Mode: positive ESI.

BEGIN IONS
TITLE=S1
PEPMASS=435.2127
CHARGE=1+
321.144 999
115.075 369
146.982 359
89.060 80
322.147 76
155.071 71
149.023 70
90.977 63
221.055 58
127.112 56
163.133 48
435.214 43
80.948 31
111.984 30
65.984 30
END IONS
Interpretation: Likely formula C18H37O8P ([M+Na]+, ion C18H37NaO8P+). Class: Organic phosphoric acids and derivatives. (p = 0.95). Observed at 4.1 min.
Chance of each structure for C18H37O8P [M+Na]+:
  0.11 bis(2-butoxyethyl) 2-(4-oxobutoxy)ethyl phosphate, CCCCOCCOP(=O)(OCCOCCCC)OCCOCCCC=O
  0.08 CCCCOCCOP(=O)(OCCOCCCC)OCCOC(=O)CCC (in silico)
  0.03 CCCCOCCOP(=O)(OCCOCCCC)OCCOC(=O)C(C)C (in silico)
  0.78 other
Peak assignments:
  89.060 = C4H9O2+
  115.075 = C6H11O2+
  127.112 = C8H15O+
  146.982 = C2H5NaO4P+
  149.023 = C8H5O3+
  155.071 = C8H11O3+
  163.133 = C8H19O3+
  221.055 = C6H15NaO5P+
  321.144 = C12H27NaO6P+ (loss of C6H10O2)
  435.214 = C18H37NaO8P+ (precursor)

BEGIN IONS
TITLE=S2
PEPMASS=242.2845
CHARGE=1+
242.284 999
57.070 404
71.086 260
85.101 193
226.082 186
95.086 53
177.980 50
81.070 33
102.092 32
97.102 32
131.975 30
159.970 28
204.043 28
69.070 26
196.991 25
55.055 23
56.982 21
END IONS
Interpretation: Composition C16H36N+; not identified further. Class: Organonitrogen compounds. (p = 1.00). Observed at 3.4 min.
Peak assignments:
  55.055 = C4H7+ (loss of C12H29N)
  57.070 = C4H9+ (loss of C12H27N)
  69.070 = C5H9+ (loss of C11H27N)
  71.086 = C5H11+ (loss of C11H25N)
  85.101 = C6H13+ (loss of C10H23N)
  97.102 = C7H13+ (loss of C9H23N)
  242.284 = C16H36N+ (precursor)

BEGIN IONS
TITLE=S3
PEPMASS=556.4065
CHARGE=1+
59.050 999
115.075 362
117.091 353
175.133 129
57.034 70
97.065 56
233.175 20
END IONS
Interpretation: Likely formula C27H54O10 ([M+NH4]+, ion C27H58NO10+). Class: Organooxygen compounds. (p = 0.95). Observed at 3.4 min.
Chance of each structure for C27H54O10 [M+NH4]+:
  0.11 CC(O)COC(C)COC(C)COC(C)COC(C)COC(C)COC(C)COC(C)COCC1CO1 (in silico)
  0.03 CC(CO)OCC(C)OCC(C)OCC(C)OCC(C)OCC(C)OCC(C)OCC(C)OCC1CO1 (in silico)
  0.86 other
Peak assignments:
  57.034 = C3H5O+
  59.050 = C3H7O+
  97.065 = C6H9O+
  115.075 = C6H11O2+
  117.091 = C6H13O2+
  175.133 = C9H19O3+

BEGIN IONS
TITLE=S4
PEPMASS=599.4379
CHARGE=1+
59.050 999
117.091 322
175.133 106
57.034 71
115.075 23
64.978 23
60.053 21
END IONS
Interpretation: Putatively PPG (10) (C30H62O11, [M+H]+): CC(COC(C)COC(C)COC(C)COC(C)CO)OCC(C)OCC(C)OCC(C)OCC(C)OCC(C)O. Belongs to Organooxygen compounds. Observed at 3.5 min.
Peak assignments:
  57.034 = C3H5O+
  59.050 = C3H7O+
  115.075 = C6H11O2+
  117.091 = C6H13O2+
  175.133 = C9H19O3+

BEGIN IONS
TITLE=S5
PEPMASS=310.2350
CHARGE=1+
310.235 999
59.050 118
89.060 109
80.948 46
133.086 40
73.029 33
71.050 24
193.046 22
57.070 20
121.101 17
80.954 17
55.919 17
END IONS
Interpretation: Composition C16H33NNaO3+; not identified further. Another ion of the same compound would help confirm this. (p = 0.91). Observed at 3.4 min.
Peak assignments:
  57.070 = C4H9+
  59.050 = C3H7O+
  71.050 = C4H7O+
  73.029 = C3H5O2+
  121.101 = C9H13+ (loss of C7H20NNaO3)
  310.235 = C16H33NNaO3+ (precursor)

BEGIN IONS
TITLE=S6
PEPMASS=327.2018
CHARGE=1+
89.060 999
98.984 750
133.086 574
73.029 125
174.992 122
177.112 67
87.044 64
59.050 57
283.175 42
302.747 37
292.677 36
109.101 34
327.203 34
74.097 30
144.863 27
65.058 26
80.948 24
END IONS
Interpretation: C14H30O8, seen as [M+H]+; assigned to heptaethylene glycol, OCCOCCOCCOCCOCCOCCOCCO. Class: Organooxygen compounds. (p = 0.94). Observed at 3.6 min.
Chance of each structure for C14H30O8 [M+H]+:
  0.94 heptaethylene glycol, OCCOCCOCCOCCOCCOCCOCCO
  0.06 other
Peak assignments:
  59.050 = C3H7O+
  73.029 = C3H5O2+
  87.044 = C4H7O2+
  89.060 = C4H9O2+
  133.086 = C6H13O3+ (loss of C8H18O5)
  177.112 = C8H17O4+ (loss of C6H14O4)
  283.175 = C12H27O7+ (loss of C2H4O)
  327.203 = C14H31O8+ (precursor)

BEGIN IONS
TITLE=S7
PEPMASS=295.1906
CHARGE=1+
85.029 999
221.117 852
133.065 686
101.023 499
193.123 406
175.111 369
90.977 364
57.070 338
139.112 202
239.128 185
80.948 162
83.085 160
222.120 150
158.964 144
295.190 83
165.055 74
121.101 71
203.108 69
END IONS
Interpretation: Likely formula C17H26O4 ([M+H]+, ion C17H27O4+). (p = 0.84). Observed at 3.7 min.
Peak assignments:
  57.070 = C4H9+
  83.085 = C6H11+
  85.029 = C4H5O2+
  101.023 = C4H5O3+ (loss of C13H22O)
  121.101 = C9H13+ (loss of C8H14O4)
  133.065 = C9H9O+ (loss of C8H18O3)
  139.112 = C9H15O+ (loss of C8H12O3)
  165.055 = C9H9O3+ (loss of C8H18O)
  175.111 = C12H15O+ (loss of C5H12O3)
  193.123 = C12H17O2+ (loss of C5H10O2)
  221.117 = C13H17O3+ (loss of C4H10O)
  239.128 = C13H19O4+ (loss of C4H8)
  295.190 = C17H27O4+ (precursor)

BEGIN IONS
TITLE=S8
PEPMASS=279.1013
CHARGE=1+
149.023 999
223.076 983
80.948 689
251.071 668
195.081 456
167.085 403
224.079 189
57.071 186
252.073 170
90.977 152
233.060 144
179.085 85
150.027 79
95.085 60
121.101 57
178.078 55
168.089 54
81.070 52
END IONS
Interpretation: Composition C18H15O3+; not identified further. (p = 0.95). Observed at 4.1 min.
Peak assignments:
  81.070 = C6H9+ (loss of C12H6O3)
  149.023 = C8H5O3+ (loss of C10H10)
  167.085 = C13H11+ (loss of C5H4O3)
  179.085 = C14H11+ (loss of C4H4O3)
  195.081 = C14H11O+ (loss of C4H4O2)
  223.076 = C15H11O2+ (loss of C3H4O)
  233.060 = C16H9O2+ (loss of C2H6O)
  251.071 = C16H11O3+ (loss of C2H4)

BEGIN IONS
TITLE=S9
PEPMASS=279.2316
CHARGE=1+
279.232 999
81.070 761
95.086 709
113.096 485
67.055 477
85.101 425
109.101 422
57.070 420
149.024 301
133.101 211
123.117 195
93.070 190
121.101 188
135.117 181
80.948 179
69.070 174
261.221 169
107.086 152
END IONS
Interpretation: Composition C18H31O2+; not identified further. Class: Fatty Acyls. (p = 1.00). Observed at 3.4 min.
Peak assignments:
  57.070 = C4H9+
  67.055 = C5H7+
  69.070 = C5H9+
  81.070 = C6H9+ (loss of C12H22O2)
  85.101 = C6H13+ (loss of C12H18O2)
  93.070 = C7H9+ (loss of C11H22O2)
  95.086 = C7H11+ (loss of C11H20O2)
  107.086 = C8H11+ (loss of C10H20O2)
  109.101 = C8H13+ (loss of C10H18O2)
  113.096 = C7H13O+ (loss of C11H18O)
  121.101 = C9H13+ (loss of C9H18O2)
  123.117 = C9H15+ (loss of C9H16O2)
  133.101 = C10H13+ (loss of C8H18O2)
  135.117 = C10H15+ (loss of C8H16O2)
  261.221 = C18H29O+ (loss of H2O)
  279.232 = C18H31O2+ (precursor)

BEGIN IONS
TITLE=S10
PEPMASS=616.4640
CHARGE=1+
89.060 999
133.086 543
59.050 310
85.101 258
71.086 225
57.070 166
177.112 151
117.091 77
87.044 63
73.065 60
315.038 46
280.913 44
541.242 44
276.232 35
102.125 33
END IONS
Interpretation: Likely formula C30H62O11 ([M+NH4]+, ion C30H66NO11+). (p = 0.96). Observed at 4.1 min.
Chance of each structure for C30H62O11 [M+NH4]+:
  0.46 CCCCCCCCCCOCCOCCOCCOCCOCCOCCOCCOCCOCCOCCO
  0.54 other
Peak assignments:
  57.070 = C4H9+
  59.050 = C3H7O+
  71.086 = C5H11+
  73.065 = C4H9O+
  85.101 = C6H13+
  87.044 = C4H7O2+
  89.060 = C4H9O2+
  117.091 = C6H13O2+
  133.086 = C6H13O3+
  177.112 = C8H17O4+

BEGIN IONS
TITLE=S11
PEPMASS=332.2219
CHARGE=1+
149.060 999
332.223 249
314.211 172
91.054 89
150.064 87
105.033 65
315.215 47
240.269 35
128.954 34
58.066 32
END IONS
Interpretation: Composition C20H30NO3+; not identified further. (p = 0.98). Observed at 4.3 min.
Peak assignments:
  91.054 = C7H7+
  105.033 = C7H5O+
  149.060 = C9H9O2+ (loss of C11H21NO)
  314.211 = C20H28NO2+ (loss of H2O)
  332.223 = C20H30NO3+ (precursor)

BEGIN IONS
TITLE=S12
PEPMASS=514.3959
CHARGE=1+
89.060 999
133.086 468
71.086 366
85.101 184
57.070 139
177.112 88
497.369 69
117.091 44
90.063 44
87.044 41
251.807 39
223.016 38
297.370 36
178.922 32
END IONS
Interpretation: Likely formula C25H52O9 ([M+NH4]+, ion C25H56NO9+). Class: Organooxygen compounds. (p = 0.96). Observed at 3.9 min.
Chance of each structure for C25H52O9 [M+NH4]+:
  0.46 CCCCCCCCCOCCOCCOCCOCCOCCOCCOCCOCCO
  0.03 CC(C)CCCCCCOCCOCCOCCOCCOCCOCCOCCOCCO (in silico)
  0.51 other
Peak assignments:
  57.070 = C4H9+
  71.086 = C5H11+
  85.101 = C6H13+
  87.044 = C4H7O2+
  89.060 = C4H9O2+
  117.091 = C6H13O2+
  133.086 = C6H13O3+
  177.112 = C8H17O4+
  497.369 = C25H53O9+ (loss of NH3)

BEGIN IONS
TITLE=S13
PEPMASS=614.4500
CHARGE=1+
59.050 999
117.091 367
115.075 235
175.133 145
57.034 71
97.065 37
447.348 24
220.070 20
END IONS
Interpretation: Likely formula C30H60O11 ([M+NH4]+, ion C30H64NO11+). Class: Organooxygen compounds. (p = 0.96). Observed at 3.6 min.
Chance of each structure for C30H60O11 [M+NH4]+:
  0.16 CC(O)COC(C)COC(C)COC(C)COC(C)COC(C)COC(C)COC(C)COC(C)COCC1CO1 (in silico)
  0.06 CC(CO)OCC(C)OCC(C)OCC(C)OCC(C)OCC(C)OCC(C)OCC(C)OCC(C)OCC1CO1 (in silico)
  0.78 other
Peak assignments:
  57.034 = C3H5O+
  59.050 = C3H7O+
  115.075 = C6H11O2+
  117.091 = C6H13O2+
  175.133 = C9H19O3+

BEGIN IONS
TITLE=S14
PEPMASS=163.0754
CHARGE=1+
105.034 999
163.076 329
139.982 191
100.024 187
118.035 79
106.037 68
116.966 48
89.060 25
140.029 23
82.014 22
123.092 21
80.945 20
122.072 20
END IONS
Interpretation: Composition C10H11O2+; not identified further. Possibly formed in the source. (p = 0.94). Observed at 3.6 min.
Peak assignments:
  105.034 = C7H5O+ (loss of C3H6O)
  163.076 = C10H11O2+ (precursor)

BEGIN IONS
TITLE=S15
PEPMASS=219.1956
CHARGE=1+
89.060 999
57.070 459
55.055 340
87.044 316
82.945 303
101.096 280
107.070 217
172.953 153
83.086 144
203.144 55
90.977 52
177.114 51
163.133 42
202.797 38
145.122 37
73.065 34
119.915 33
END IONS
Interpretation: Composition C12H27O3+; not identified further. Class: Organooxygen compounds. (p = 1.00). Observed at 3.9 min.
Peak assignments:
  55.055 = C4H7+ (loss of C8H20O3)
  57.070 = C4H9+ (loss of C8H18O3)
  83.086 = C6H11+ (loss of C6H16O3)
  87.044 = C4H7O2+ (loss of C8H20O)
  101.096 = C6H13O+ (loss of C6H14O2)
  107.070 = C4H11O3+ (loss of C8H16)
  163.133 = C8H19O3+ (loss of C4H8)

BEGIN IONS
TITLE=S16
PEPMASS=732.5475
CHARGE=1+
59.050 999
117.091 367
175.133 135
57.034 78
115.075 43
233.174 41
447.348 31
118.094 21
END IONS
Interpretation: C36H74O13, seen as [M+NH4]+; assigned to PPG (12), CC(O)COC(C)COC(C)COC(C)COC(C)COC(C)COC(C)COC(C)COC(C)COC(C)COC(C)COC(C)CO. Class: Organooxygen compounds. (p = 0.95). Observed at 3.9 min.
Chance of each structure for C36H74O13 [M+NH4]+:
  0.95 PPG (12), CC(O)COC(C)COC(C)COC(C)COC(C)COC(C)COC(C)COC(C)COC(C)COC(C)COC(C)COC(C)CO
  0.05 other
Peak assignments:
  57.034 = C3H5O+
  59.050 = C3H7O+
  115.075 = C6H11O2+
  117.091 = C6H13O2+
  175.133 = C9H19O3+
  233.174 = C12H25O4+

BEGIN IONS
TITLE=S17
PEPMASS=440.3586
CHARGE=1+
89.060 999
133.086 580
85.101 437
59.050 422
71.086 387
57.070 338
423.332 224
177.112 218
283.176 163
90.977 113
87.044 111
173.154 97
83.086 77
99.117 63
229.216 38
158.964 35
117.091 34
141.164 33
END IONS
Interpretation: Likely formula C22H46O7 ([M+NH4]+, ion C22H50NO7+). Class: Organooxygen compounds. (p = 0.99). Observed at 4.0 min.
Chance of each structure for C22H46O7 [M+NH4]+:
  0.44 CCCCCCCCCCOCCOCCOCCOCCOCCOCCO
  0.07 CC(C)CCCCCCCOCCOCCOCCOCCOCCOCCO
  0.49 other
Peak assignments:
  57.070 = C4H9+
  59.050 = C3H7O+
  71.086 = C5H11+
  83.086 = C6H11+
  85.101 = C6H13+
  87.044 = C4H7O2+
  89.060 = C4H9O2+
  99.117 = C7H15+
  133.086 = C6H13O3+
  173.154 = C10H21O2+
  177.112 = C8H17O4+
  283.176 = C12H27O7+ (loss of C10H23N)
  423.332 = C22H47O7+ (loss of NH3)

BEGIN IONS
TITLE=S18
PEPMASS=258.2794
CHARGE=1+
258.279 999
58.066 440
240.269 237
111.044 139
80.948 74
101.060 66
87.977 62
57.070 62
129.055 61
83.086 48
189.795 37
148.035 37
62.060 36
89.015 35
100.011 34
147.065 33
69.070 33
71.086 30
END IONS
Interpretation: Composition C16H36NO+; not identified further. (p = 0.97). Observed at 4.0 min.
Peak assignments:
  57.070 = C4H9+
  58.066 = C3H8N+
  62.060 = C2H8NO+ (loss of C14H28)
  69.070 = C5H9+ (loss of C11H27NO)
  71.086 = C5H11+ (loss of C11H25NO)
  83.086 = C6H11+ (loss of C10H25NO)
  240.269 = C16H34N+ (loss of H2O)
  258.279 = C16H36NO+ (precursor)

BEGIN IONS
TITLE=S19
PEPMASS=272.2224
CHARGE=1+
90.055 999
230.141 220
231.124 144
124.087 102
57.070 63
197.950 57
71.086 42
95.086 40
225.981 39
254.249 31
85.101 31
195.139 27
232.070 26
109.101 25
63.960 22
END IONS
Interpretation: Likely formula C15H29NO3 ([M+H]+, ion C15H30NO3+). (p = 0.95). Observed at 4.1 min.
Chance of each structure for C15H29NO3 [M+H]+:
  0.07 2-(dodecanoylamino)propanoic acid, CCCCCCCCCCCC(=O)NC(C)C(=O)O
  0.06 N-Dodecanoyl-N-methylglycine, CCCCCCCCCCCC(=O)N(C)CC(=O)O
  0.87 other
Peak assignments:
  57.070 = C4H9+
  71.086 = C5H11+
  90.055 = C3H8NO2+ (loss of C12H22O)
  95.086 = C7H11+ (loss of C8H19NO3)

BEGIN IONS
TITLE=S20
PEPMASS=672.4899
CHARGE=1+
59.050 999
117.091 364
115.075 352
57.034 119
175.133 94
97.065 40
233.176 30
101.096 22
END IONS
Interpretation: Likely formula C33H66O12 ([M+NH4]+, ion C33H70NO12+). Class: Organooxygen compounds. (p = 0.97). Observed at 3.8 min.
Chance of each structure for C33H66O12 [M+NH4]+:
  0.08 CC(O)COC(C)COC(C)COC(C)COC(C)COC(C)COC(C)COC(C)COC(C)COC(C)COCC1CO1 (in silico)
  0.03 CC(CO)OCC(C)OCC(C)OCC(C)OCC(C)OCC(C)OCC(C)OCC(C)OCC(C)OCC(C)OCC1CO1 (in silico)
  0.89 other
Peak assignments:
  57.034 = C3H5O+
  59.050 = C3H7O+
  97.065 = C6H9O+
  115.075 = C6H11O2+
  117.091 = C6H13O2+
  175.133 = C9H19O3+

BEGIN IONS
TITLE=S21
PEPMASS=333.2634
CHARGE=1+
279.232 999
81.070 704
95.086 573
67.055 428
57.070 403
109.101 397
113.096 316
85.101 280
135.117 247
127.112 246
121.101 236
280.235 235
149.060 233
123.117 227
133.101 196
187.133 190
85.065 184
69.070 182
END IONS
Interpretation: Level 3: related to FA 18:1;O2, with +H2O (+18.0106 Da). 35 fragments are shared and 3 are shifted. That gives C18H37O5+. Probably water added: a hydrated form, or a less dehydrated ion of the same compound; the site is not known. The scaffold is a hypothesis. Observed at 3.4 min.
Peak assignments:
  57.070 = C4H9+
  67.055 = C5H7+
  69.070 = C5H9+
  81.070 = C6H9+
  85.065 = C5H9O+
  85.101 = C6H13+
  95.086 = C7H11+
  109.101 = C8H13+
  113.096 = C7H13O+
  121.101 = C9H13+
  123.117 = C9H15+
  127.112 = C8H15O+
  133.101 = C10H13+
  135.117 = C10H15+ (loss of C8H22O5)
  187.133 = C10H19O3+ (loss of C8H18O2)
  279.232 = C18H31O2+ (loss of 3 H2O)

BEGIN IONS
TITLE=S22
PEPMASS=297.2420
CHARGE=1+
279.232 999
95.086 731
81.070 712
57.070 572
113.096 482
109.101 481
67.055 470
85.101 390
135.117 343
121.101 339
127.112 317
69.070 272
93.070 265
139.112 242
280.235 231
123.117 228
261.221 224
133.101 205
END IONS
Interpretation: Composition C18H33O3+; not identified further. (p = 1.00). Observed at 3.4 min.
Peak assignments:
  57.070 = C4H9+
  67.055 = C5H7+
  69.070 = C5H9+
  81.070 = C6H9+
  85.101 = C6H13+
  93.070 = C7H9+
  95.086 = C7H11+
  109.101 = C8H13+ (loss of C10H20O3)
  113.096 = C7H13O+ (loss of C11H20O2)
  121.101 = C9H13+ (loss of C9H20O3)
  123.117 = C9H15+ (loss of C9H18O3)
  127.112 = C8H15O+ (loss of C10H18O2)
  133.101 = C10H13+ (loss of C8H20O3)
  135.117 = C10H15+ (loss of C8H18O3)
  139.112 = C9H15O+ (loss of C9H18O2)
  261.221 = C18H29O+ (loss of 2 H2O)
  279.232 = C18H31O2+ (loss of H2O)

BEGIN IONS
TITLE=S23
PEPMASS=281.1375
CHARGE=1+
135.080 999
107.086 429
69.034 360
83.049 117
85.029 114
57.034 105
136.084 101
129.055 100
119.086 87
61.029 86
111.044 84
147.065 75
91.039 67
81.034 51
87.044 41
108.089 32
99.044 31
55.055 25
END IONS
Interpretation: Composition C15H21O5+; not identified further. (p = 1.00). Observed at 3.7 min.
Chance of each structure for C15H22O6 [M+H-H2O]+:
  0.27 Cc1ccc(C2OC(CO)C(O)C(C(O)CO)O2)cc1C
  0.09 Cc1ccc(C2OCC(O)C(C(O)C(O)CO)O2)cc1C
  0.07 Cc1ccc(C2OCC(O)C(C(O)C(O)CO)O2)c(C)c1
  0.57 other
Peak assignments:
  57.034 = C3H5O+
  61.029 = C2H5O2+
  69.034 = C4H5O+
  81.034 = C5H5O+
  83.049 = C5H7O+ (loss of C10H14O4)
  85.029 = C4H5O2+ (loss of C11H16O3)
  87.044 = C4H7O2+ (loss of C11H14O3)
  91.039 = C3H7O3+ (loss of C12H14O2)
  107.086 = C8H11+ (loss of C7H10O5)
  111.044 = C6H7O2+ (loss of C9H14O3)
  119.086 = C9H11+ (loss of C6H10O5)
  129.055 = C6H9O3+ (loss of C9H12O2)
  135.080 = C9H11O+ (loss of C6H10O4)
  147.065 = C6H11O4+ (loss of C9H10O)

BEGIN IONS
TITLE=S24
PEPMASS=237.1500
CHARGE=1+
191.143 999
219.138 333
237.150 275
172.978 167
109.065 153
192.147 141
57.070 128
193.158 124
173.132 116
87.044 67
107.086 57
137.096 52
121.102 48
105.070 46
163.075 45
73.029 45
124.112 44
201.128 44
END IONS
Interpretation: Likely formula C14H20O3 ([M+H]+, ion C14H21O3+). (p = 0.94). Observed at 3.3 min.
Peak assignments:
  57.070 = C4H9+ (loss of C10H12O3)
  73.029 = C3H5O2+ (loss of C11H16O)
  87.044 = C4H7O2+ (loss of C10H14O)
  105.070 = C8H9+ (loss of C6H12O3)
  107.086 = C8H11+ (loss of C6H10O3)
  109.065 = C7H9O+ (loss of C7H12O2)
  121.102 = C9H13+ (loss of C5H8O3)
  137.096 = C9H13O+ (loss of C5H8O2)
  163.075 = C10H11O2+ (loss of C4H10O)
  173.132 = C13H17+ (loss of CH2O2 + H2O)
  191.143 = C13H19O+ (loss of CH2O2)
  193.158 = C13H21O+ (loss of CO2)
  201.128 = C14H17O+ (loss of 2 H2O)
  219.138 = C14H19O2+ (loss of H2O)
  237.150 = C14H21O3+ (precursor)

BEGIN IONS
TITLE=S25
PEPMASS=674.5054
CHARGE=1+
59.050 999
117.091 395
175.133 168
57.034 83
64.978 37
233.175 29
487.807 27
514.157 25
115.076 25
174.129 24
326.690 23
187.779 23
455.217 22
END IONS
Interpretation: C33H68O12, seen as [M+NH4]+; assigned to PPG (11), CC(O)COC(C)COC(C)COC(C)COC(C)COC(C)COC(C)COC(C)COC(C)COC(C)COC(C)CO. (p = 0.94). Observed at 3.6 min.
Chance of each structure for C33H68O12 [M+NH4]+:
  0.94 PPG (11), CC(O)COC(C)COC(C)COC(C)COC(C)COC(C)COC(C)COC(C)COC(C)COC(C)COC(C)CO
  0.06 other
Peak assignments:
  57.034 = C3H5O+
  59.050 = C3H7O+
  117.091 = C6H13O2+
  175.133 = C9H19O3+

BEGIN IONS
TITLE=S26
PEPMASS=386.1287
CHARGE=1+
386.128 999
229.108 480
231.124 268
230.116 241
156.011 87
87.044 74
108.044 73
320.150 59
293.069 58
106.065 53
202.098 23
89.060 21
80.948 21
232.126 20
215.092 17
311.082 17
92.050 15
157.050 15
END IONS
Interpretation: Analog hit: Sulfapyrazole | Cc1cc(NS(=O)(=O)c2ccc(N)cc2)n(-c2ccccc2)n1 | [M+H]+ | delta +57.0215 | +C2H3NO. 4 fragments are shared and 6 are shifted. Formula C18H19N5O3S, [M+H]+. Treat the relationship as a lead only. Observed at 3.5 min.
Peak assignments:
  92.050 = C6H6N+
  106.065 = C7H8N+
  108.044 = C6H6NO+
  156.011 = C6H6NO2S+
  202.098 = C11H12N3O+ (loss of C7H8N2O2S)
  215.092 = C11H11N4O+ (loss of C7H9NO2S)
  229.108 = C12H13N4O+ (loss of C6H7NO2S)
  230.116 = C12H14N4O+•
  231.124 = C12H15N4O+ (loss of C6H5NO2S)
  293.069 = C12H13N4O3S+ (loss of C6H7N)
  386.128 = C18H20N5O3S+ (precursor)

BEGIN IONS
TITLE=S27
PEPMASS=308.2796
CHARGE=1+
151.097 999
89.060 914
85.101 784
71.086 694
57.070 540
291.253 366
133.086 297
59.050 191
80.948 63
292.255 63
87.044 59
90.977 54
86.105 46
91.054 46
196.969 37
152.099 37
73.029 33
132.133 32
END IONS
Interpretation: Likely formula C16H34O4 ([M+NH4]+, ion C16H38NO4+). Class: Organooxygen compounds. (p = 0.97). Observed at 4.0 min.
Chance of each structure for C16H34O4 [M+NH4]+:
  0.49 2-[2-(2-decoxyethoxy)ethoxy]ethanol, CCCCCCCCCCOCCOCCOCCO
  0.14 2-[2-[2-(8-methylnonoxy)ethoxy]ethoxy]ethanol, CC(C)CCCCCCCOCCOCCOCCO
  0.06 2-[2-[2-(3-methylnonoxy)ethoxy]ethoxy]ethanol, CCCCCCC(C)CCOCCOCCOCCO
  0.04 2-[2-[2-(7-methylnonoxy)ethoxy]ethoxy]ethanol, CCC(C)CCCCCCOCCOCCOCCO
  0.27 other
Peak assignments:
  57.070 = C4H9+
  59.050 = C3H7O+
  71.086 = C5H11+
  85.101 = C6H13+
  87.044 = C4H7O2+
  91.054 = C7H7+
  151.097 = C6H15O4+ (loss of C10H23N)
  291.253 = C16H35O4+ (loss of NH3)

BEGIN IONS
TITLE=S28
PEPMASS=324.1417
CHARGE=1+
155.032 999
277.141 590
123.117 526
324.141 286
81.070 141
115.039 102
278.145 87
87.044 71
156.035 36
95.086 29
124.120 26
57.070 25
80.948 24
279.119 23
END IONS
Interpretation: Likely formula C14H23NO6 ([M+Na]+, ion C14H23NNaO6+). Class: Fatty Acyls. (p = 0.97). Observed at 3.8 min.
Peak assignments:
  81.070 = C6H9+
  87.044 = C4H7O2+
  115.039 = C5H7O3+
  123.117 = C9H15+
  155.032 = C5H8NaO4+ (loss of C9H15NO2)
  324.141 = C14H23NNaO6+ (precursor)

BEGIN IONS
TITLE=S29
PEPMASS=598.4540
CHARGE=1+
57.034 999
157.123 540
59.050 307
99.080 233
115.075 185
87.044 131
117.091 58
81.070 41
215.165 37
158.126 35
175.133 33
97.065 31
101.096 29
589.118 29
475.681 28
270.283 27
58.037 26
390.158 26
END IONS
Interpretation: Likely formula C30H60O10 ([M+NH4]+, ion C30H64NO10+). (p = 0.95). Observed at 4.2 min.
Chance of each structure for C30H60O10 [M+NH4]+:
  0.18 C=CCOCC(C)OCC(C)OCC(C)OCC(C)OCC(C)OCC(C)OCC(C)OCC(C)OCC(C)O (in silico)
  0.05 C=CCOC(C)COC(C)COC(C)COC(C)COC(C)COC(C)COC(C)COC(C)COC(C)CO (in silico)
  0.77 other
Peak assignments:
  57.034 = C3H5O+
  59.050 = C3H7O+
  81.070 = C6H9+
  87.044 = C4H7O2+
  99.080 = C6H11O+
  115.075 = C6H11O2+
  117.091 = C6H13O2+
  157.123 = C9H17O2+

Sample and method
Mass spectrometer: Q Exactive
Sample: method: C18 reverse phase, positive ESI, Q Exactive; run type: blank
